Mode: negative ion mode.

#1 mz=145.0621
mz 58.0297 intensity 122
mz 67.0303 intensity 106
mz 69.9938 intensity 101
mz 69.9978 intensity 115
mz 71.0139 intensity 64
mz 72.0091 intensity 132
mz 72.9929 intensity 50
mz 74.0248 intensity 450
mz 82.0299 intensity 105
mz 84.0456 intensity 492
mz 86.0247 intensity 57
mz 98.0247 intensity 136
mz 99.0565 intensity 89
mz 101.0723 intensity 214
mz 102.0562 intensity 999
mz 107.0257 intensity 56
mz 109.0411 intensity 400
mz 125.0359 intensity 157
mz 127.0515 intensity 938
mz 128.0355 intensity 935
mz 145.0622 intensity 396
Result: Putatively Glutamine (C5H10N2O3, [M-H]-): N=C(O)CCC(N)C(=O)O Regioisomers cannot be ruled out by MS2. Class: Organic acids and derivatives > Carboxylic acids and derivatives. Collision energy 27.5.
Annotated peaks: m/z 145.0622 C5H9N2O3- precursor | m/z 128.0355 C5H6NO3- loss of NH3 | m/z 127.0515 C5H7N2O2- loss of H2O | m/z 109.0411 C5H5N2O- loss of 2 H2O | m/z 102.0562 C4H8NO2- loss of HNCO | m/z 101.0723 C4H9N2O- loss of CO2 | m/z 99.0565 C4H7N2O- loss of CH2O2 | m/z 98.0247 C4H4NO2- loss of CH5NO | m/z 86.0247 C3H4NO2- loss of C2H5NO | m/z 84.0456 C4H6NO- loss of CH3NO2 | m/z 82.0299 C4H4NO- loss of CH5NO2 | m/z 74.0248 C2H4NO2- glycinate | m/z 72.9929 C2HO3- loss of C3H8N2 | m/z 72.0091 C2H2NO2- loss of C3H7NO | m/z 71.0139 C3H3O2- loss of C2H6N2O | m/z 67.0303 C3H3N2- loss of C2H6O3 | m/z 58.0297 C2H4NO- loss of C3H5NO2

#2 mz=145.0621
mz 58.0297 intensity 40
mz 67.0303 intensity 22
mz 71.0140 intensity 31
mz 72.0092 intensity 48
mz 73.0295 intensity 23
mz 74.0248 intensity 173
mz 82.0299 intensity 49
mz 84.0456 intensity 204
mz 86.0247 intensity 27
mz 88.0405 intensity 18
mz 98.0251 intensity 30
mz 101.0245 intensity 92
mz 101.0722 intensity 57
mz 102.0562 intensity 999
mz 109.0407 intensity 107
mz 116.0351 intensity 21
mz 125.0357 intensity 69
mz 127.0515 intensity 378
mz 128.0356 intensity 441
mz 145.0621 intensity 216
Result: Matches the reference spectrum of Glutamine. Formula C5H10N2O3, ion [M-H]-, structure C(CC(=N)O)C(N)C(=O)O. Belongs to Organic acids and derivatives / Carboxylic acids and derivatives. Collision energy 27.5.
Annotated peaks: m/z 145.0621 C5H9N2O3- precursor | m/z 128.0356 C5H6NO3- loss of NH3 | m/z 127.0515 C5H7N2O2- loss of H2O | m/z 116.0351 C4H6NO3- loss of CH3N | m/z 109.0407 C5H5N2O- loss of 2 H2O | m/z 102.0562 C4H8NO2- loss of HNCO | m/z 101.0722 C4H9N2O- loss of CO2 | m/z 98.0251 C4H4NO2- loss of CH5NO | m/z 86.0247 C3H4NO2- loss of C2H5NO | m/z 84.0456 C4H6NO- loss of CH3NO2 | m/z 82.0299 C4H4NO- loss of CH5NO2 | m/z 74.0248 C2H4NO2- glycinate | m/z 72.0092 C2H2NO2- loss of C3H7NO | m/z 71.0140 C3H3O2- loss of C2H6N2O | m/z 67.0303 C3H3N2- loss of C2H6O3 | m/z 58.0297 C2H4NO- loss of C3H5NO2

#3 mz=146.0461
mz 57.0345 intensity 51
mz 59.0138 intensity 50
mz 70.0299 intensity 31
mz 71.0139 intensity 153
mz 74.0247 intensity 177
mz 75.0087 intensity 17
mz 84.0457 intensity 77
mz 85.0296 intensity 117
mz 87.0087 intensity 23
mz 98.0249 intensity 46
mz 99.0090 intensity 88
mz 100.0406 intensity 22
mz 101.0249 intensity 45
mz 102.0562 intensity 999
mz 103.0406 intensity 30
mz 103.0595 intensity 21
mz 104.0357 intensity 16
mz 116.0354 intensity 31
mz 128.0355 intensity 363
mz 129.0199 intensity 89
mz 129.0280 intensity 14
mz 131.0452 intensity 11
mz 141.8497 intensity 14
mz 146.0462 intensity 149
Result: C5H9NO4, [M-H]-: glutamic acid or an isomer (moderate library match). NC(CCC(=O)O)C(=O)O. Compound class: Carboxylic acids and derivatives. Collision energy 27.5.
Annotated peaks: m/z 146.0462 C5H8NO4- precursor | m/z 128.0355 C5H6NO3- loss of H2O | m/z 102.0562 C4H8NO2- loss of CO2 | m/z 74.0247 C2H4NO2- loss of C3H4O2 | m/z 71.0139 C3H3O2- loss of C2H5NO2 | m/z 59.0138 C2H3O2- loss of C3H5NO2 | m/z 57.0345 C3H5O- loss of C2H3NO3

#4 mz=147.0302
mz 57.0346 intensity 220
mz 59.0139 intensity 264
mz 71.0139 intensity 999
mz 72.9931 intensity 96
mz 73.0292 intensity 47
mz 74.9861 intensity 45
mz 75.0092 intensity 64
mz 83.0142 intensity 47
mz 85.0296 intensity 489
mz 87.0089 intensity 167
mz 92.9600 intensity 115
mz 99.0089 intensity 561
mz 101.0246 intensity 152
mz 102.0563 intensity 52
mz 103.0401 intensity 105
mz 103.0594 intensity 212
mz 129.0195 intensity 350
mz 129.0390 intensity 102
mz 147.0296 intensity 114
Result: Composition C5H7O5-; not identified further. Collision energy 27.5.
Annotated peaks: m/z 147.0296 C5H7O5- precursor | m/z 129.0195 C5H5O4- loss of H2O | m/z 103.0401 C4H7O3- loss of CO2 | m/z 101.0246 C4H5O3- loss of CH2O2 | m/z 99.0089 C4H3O3- loss of CH4O2 | m/z 87.0089 C3H3O3- loss of C2H4O2 | m/z 85.0296 C4H5O2- loss of CH2O3 | m/z 83.0142 C4H3O2- loss of CH2O2 + H2O | m/z 75.0092 C2H3O3- loss of C3H4O2 | m/z 73.0292 C3H5O2- loss of C2H2O3 | m/z 72.9931 C2HO3- loss of C3H6O2 | m/z 71.0139 C3H3O2- loss of C2H4O3 | m/z 59.0139 C2H3O2- loss of C3H4O3 | m/z 57.0346 C3H5O- loss of C2H2O4

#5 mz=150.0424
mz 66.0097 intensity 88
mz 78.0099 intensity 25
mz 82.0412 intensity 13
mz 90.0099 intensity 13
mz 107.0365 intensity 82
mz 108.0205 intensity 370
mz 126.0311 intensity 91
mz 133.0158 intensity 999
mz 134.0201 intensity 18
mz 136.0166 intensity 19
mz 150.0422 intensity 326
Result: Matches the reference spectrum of guanine. Formula C5H5N5O, ion [M-H]-, structure Nc1nc(=O)c2[nH]cnc2[nH]1. Class: Imidazopyrimidines. Collision energy 27.5.
Annotated peaks: m/z 150.0422 C5H4N5O- precursor | m/z 108.0205 C4H2N3O- loss of CH2N2 | m/z 107.0365 C4H3N4- loss of HNCO | m/z 90.0099 C4N3- loss of CH4N2O | m/z 82.0412 C3H4N3- loss of C2N2O | m/z 78.0099 C3N3- loss of C2H4N2O

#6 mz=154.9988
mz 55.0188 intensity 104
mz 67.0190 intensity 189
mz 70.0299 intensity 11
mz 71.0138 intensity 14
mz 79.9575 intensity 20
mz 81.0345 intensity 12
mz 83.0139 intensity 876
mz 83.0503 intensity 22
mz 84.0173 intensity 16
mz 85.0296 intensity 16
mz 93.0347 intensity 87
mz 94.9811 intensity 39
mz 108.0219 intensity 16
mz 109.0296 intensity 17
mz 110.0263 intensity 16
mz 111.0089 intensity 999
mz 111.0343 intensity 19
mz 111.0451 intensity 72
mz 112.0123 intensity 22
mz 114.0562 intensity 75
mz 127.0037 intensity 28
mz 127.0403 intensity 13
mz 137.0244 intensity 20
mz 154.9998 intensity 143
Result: Ion C6H3O5-, likely [M-H]- of C6H4O5; structure open. Collision energy 27.5.
Annotated peaks: m/z 154.9998 C6H3O5- precursor | m/z 111.0089 C5H3O3- loss of CO2 | m/z 83.0139 C4H3O2- loss of C2O3 | m/z 67.0190 C4H3O- loss of C2O4 | m/z 55.0188 C3H3O- loss of C3O4
Chance of each structure for C6H4O5 [M-H]-: 2,5-Furandicarboxylic acid, O=C(O)c1ccc(C(=O)O)o1, p=0.35 | 2-hydroxy-6-oxopyran-4-carboxylic acid, O=C(O)c1cc(O)oc(=O)c1, p=0.21 | 2,6-dioxo-3H-pyran-3-carboxylic acid, O=C1C=CC(C(=O)O)C(=O)O1, p=0.07 | 2-(2,5-dioxofuran-3-yl)acetic acid, O=C(O)CC1=CC(=O)OC1=O, p=0.07 | something else, p=0.30

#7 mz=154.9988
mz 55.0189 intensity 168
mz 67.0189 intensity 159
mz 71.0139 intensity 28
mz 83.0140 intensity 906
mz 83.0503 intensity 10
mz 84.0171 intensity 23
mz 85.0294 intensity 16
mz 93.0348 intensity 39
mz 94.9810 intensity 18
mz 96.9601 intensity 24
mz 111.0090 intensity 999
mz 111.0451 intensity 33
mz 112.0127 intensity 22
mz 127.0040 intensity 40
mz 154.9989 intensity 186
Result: Level 3: related to the [M-H]- ion of patulin, O=C1C=C2C(=CCOC2O)O1, with +O -CH2 (+1.9793 Da). Formula C6H4O5, [M-H]-. The formula is firmer than the structure. Collision energy 27.5.
Annotated peaks: m/z 154.9989 C6H3O5- precursor | m/z 127.0040 C5H3O4- loss of CO | m/z 111.0090 C5H3O3- loss of CO2 | m/z 83.0140 C4H3O2- loss of C2O3 | m/z 71.0139 C3H3O2- loss of C3O3 | m/z 67.0189 C4H3O- loss of C2O4 | m/z 55.0189 C3H3O- loss of C3O4

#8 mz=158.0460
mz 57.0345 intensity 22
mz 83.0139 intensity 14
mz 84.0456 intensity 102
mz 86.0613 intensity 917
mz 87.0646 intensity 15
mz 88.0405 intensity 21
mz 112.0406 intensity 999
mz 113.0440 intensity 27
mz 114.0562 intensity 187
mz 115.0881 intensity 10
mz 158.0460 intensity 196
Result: Composition C6H8NO4-; not identified further. Collision energy 27.5.
Annotated peaks: m/z 158.0460 C6H8NO4- precursor | m/z 114.0562 C5H8NO2- loss of CO2 | m/z 112.0406 C5H6NO2- loss of CH2O2 | m/z 86.0613 C4H8NO- loss of C2O3 | m/z 84.0456 C4H6NO- loss of C2H2O3

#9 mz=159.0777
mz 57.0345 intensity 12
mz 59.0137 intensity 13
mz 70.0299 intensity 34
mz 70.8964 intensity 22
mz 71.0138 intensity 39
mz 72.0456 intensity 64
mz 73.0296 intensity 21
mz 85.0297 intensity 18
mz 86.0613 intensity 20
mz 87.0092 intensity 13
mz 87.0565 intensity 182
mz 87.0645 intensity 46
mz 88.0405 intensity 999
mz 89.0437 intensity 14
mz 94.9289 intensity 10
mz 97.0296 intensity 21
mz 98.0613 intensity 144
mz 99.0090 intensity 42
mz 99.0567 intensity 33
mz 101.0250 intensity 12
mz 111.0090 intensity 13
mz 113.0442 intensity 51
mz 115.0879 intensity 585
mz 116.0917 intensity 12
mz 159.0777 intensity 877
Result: Level 2: alanyl-L-alanine | C6H12N2O3 | [M-H]- | CC(N)C(=O)NC(C)C(=O)O. Compound class: Carboxylic acids and derivatives. Collision energy 27.5.
Annotated peaks: m/z 159.0777 C6H11N2O3- precursor | m/z 115.0879 C5H11N2O- loss of CO2 | m/z 99.0567 C4H7N2O- loss of C2H4O2 | m/z 98.0613 C5H8NO- loss of CH3NO2 | m/z 88.0405 C3H6NO2- loss of C3H5NO | m/z 87.0565 C3H7N2O- loss of C3H4O2 | m/z 72.0456 C3H6NO- loss of C3H5NO2 | m/z 70.0299 C3H4NO- loss of C3H7NO2

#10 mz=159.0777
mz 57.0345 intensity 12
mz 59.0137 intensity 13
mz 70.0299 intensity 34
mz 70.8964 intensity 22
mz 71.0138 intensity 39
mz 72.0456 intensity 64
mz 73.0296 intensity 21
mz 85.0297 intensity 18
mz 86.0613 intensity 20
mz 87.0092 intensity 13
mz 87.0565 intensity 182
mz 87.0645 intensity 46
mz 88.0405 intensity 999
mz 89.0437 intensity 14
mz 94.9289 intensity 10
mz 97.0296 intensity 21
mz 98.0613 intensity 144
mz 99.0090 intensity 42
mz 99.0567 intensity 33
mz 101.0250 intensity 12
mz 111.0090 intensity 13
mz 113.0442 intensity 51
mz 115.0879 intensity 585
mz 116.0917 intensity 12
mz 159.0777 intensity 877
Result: [M-H]-, C6H12N2O3, CC(N)C(=O)NC(C)C(=O)O, alanyl-L-alanine [level 2]. (Organic acids and derivatives / Carboxylic acids and derivatives). Collision energy 27.5.
Annotated peaks: m/z 159.0777 C6H11N2O3- precursor | m/z 115.0879 C5H11N2O- loss of CO2 | m/z 99.0567 C4H7N2O- loss of C2H4O2 | m/z 98.0613 C5H8NO- loss of CH3NO2 | m/z 88.0405 C3H6NO2- loss of C3H5NO | m/z 87.0565 C3H7N2O- loss of C3H4O2 | m/z 72.0456 C3H6NO- loss of C3H5NO2 | m/z 70.0299 C3H4NO- loss of C3H7NO2

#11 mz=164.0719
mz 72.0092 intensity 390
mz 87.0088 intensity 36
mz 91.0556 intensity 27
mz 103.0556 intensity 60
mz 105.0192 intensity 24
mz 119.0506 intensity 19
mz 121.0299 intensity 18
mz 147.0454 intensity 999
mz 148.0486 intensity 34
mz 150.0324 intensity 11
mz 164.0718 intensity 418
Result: Best structure, with high confidence: Phenylalanine, NC(Cc1ccccc1)C(=O)O (C9H11NO2, [M-H]-). Class: Carboxylic acids and derivatives. Collision energy 27.5.
Annotated peaks: m/z 164.0718 C9H10NO2- precursor | m/z 147.0454 C9H7O2- loss of NH3 | m/z 103.0556 C8H7- loss of CH3NO2 | m/z 72.0092 C2H2NO2- loss of C7H8
Chance of each structure for C9H11NO2 [M-H]-: Phenylalanine, NC(Cc1ccccc1)C(=O)O, p=0.97 | something else, p=0.03

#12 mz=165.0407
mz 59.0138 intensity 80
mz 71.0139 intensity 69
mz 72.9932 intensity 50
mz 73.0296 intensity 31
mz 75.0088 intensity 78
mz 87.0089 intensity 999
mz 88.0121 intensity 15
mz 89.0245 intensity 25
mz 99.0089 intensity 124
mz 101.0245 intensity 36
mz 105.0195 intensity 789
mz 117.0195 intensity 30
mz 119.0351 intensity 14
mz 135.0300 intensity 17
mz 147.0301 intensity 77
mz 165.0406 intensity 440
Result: Composition C5H9O6-; not identified further. Class: Organooxygen compounds. Collision energy 27.5.
Annotated peaks: m/z 165.0406 C5H9O6- precursor | m/z 147.0301 C5H7O5- loss of H2O | m/z 105.0195 C3H5O4- loss of C2H4O2 | m/z 99.0089 C4H3O3- loss of CH6O3 | m/z 87.0089 C3H3O3- loss of C2H6O3 | m/z 75.0088 C2H3O3- loss of C3H6O3 | m/z 72.9932 C2HO3- loss of C3H8O3 | m/z 71.0139 C3H3O2- loss of C2H6O4 | m/z 59.0138 C2H3O2- loss of C3H6O4

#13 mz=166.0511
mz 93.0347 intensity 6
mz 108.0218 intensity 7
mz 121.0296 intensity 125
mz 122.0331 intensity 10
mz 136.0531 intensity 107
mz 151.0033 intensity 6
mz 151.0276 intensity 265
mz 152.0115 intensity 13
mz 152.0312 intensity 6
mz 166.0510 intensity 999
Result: Ion C8H8NO3-, likely [M-H]- of C8H9NO3; structure open. Class: Phenols. Collision energy 27.5.
Annotated peaks: m/z 166.0510 C8H8NO3- precursor | m/z 151.0276 C7H5NO3-• | m/z 121.0296 C7H5O2- loss of CH3NO
Chance of each structure for C8H9NO3 [M-H]-: 4-ethyl-2-nitrophenol, CCc1ccc(O)c([N+](=O)[O-])c1, p=0.16 | something else, p=0.84

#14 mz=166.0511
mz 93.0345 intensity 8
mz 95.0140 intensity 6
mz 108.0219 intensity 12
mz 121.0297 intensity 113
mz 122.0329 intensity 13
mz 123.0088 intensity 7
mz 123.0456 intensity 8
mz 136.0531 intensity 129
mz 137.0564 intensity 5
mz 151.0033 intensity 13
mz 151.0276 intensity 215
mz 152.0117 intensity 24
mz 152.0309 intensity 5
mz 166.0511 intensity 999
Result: Ion C8H8NO3-, likely [M-H]- of C8H9NO3; structure open. Class: Phenols. Collision energy 27.5.
Annotated peaks: m/z 166.0511 C8H8NO3- precursor | m/z 151.0276 C7H5NO3-• | m/z 121.0297 C7H5O2- loss of CH3NO
Chance of each structure for C8H9NO3 [M-H]-: 4-ethyl-2-nitrophenol, CCc1ccc(O)c([N+](=O)[O-])c1, p=0.16 | something else, p=0.84

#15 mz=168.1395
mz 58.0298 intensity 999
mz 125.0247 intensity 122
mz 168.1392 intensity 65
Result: Ion C10H18NO-, likely [M-H]- of C10H19NO; structure open. Collision energy 27.5.
Annotated peaks: m/z 168.1392 C10H18NO- precursor | m/z 58.0298 C2H4NO- loss of C8H14

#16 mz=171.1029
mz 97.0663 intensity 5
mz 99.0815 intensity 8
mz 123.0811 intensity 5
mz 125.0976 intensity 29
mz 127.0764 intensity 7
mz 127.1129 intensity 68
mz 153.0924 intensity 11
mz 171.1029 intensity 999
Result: Composition C9H15O3-; not identified further. Collision energy 27.5.
Annotated peaks: m/z 171.1029 C9H15O3- precursor | m/z 153.0924 C9H13O2- loss of H2O | m/z 127.1129 C8H15O- loss of CO2 | m/z 127.0764 C7H11O2- loss of C2H4O | m/z 125.0976 C8H13O- loss of CH2O2 | m/z 123.0811 C8H11O- loss of CH4O2 | m/z 99.0815 C6H11O- loss of C3H4O2 | m/z 97.0663 C6H9O- loss of C3H6O2

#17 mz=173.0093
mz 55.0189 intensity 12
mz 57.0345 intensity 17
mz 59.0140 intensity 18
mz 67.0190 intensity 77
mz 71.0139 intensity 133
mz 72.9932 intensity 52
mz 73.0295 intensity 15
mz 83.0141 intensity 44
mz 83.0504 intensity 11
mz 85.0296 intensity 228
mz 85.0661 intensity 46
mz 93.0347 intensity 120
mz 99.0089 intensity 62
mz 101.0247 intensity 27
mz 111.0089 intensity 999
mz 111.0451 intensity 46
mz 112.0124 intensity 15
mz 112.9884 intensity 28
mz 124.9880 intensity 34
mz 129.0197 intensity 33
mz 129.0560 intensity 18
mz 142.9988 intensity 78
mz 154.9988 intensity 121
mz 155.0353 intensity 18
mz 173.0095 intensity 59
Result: Ion C6H5O6-, likely [M-H]- of C6H6O6; structure open. Collision energy 27.5.
Annotated peaks: m/z 173.0095 C6H5O6- precursor | m/z 142.9988 C5H3O5- loss of CH2O | m/z 111.0089 C5H3O3- loss of CH2O3 | m/z 99.0089 C4H3O3- loss of C2H2O3 | m/z 85.0296 C4H5O2- loss of C2O4 | m/z 83.0141 C4H3O2- loss of C2H2O4 | m/z 72.9932 C2HO3- loss of C4H4O3 | m/z 71.0139 C3H3O2- loss of C3H2O4 | m/z 67.0190 C4H3O- loss of C2H2O5
Chance of each structure for C6H6O6 [M-H]-: O=CC(O)C1OC(=O)C(O)=C1O, p=0.19 | 2-hydroxy-2-(hydroxymethyl)-1,3-dioxepine-4,7-dione, O=C1C=CC(=O)OC(O)(CO)O1, p=0.04 | something else, p=0.77

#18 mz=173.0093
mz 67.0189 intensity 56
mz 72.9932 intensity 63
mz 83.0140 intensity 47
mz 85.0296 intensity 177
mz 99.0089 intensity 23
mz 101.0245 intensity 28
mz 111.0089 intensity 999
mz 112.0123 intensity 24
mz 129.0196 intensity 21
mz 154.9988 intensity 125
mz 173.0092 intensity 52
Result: Ion C6H5O6-, likely [M-H]- of C6H6O6; structure open. Class: Carboxylic acids and derivatives. Collision energy 27.5.
Annotated peaks: m/z 173.0092 C6H5O6- precursor | m/z 111.0089 C5H3O3- loss of CH2O3 | m/z 85.0296 C4H5O2- loss of C2O4 | m/z 83.0140 C4H3O2- loss of C2H2O4 | m/z 72.9932 C2HO3- loss of C4H4O3 | m/z 67.0189 C4H3O- loss of C2H2O5
Chance of each structure: 4-hydroxy-2,6-dioxooxane-4-carboxylic acid, O=C1CC(O)(C(=O)O)CC(=O)O1 as [M-H]- (in silico), p=0.09 | Citric acid, O=C(O)CC(O)(CC(=O)O)C(=O)O as [M-H-H2O]-, p=0.08 | 5-oxooxolane-2,3-dicarboxylic acid, O=C1CC(C(=O)O)C(C(=O)O)O1 as [M-H]-, p=0.08 | Aconitic acid, O=C(O)C=C(CC(=O)O)C(=O)O as [M-H]-, p=0.07 | 2-(3-hydroxy-2,5-dioxooxolan-3-yl)acetic acid, O=C(O)CC1(O)CC(=O)OC1=O as [M-H]- (in silico), p=0.03 | something else, p=0.65

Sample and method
Study organism: Phyllostachys edulis
Acquired on: Q Exactive
Project: Reference metabolome of Phyllostachys edulis, several tissues, redundant spectra removed
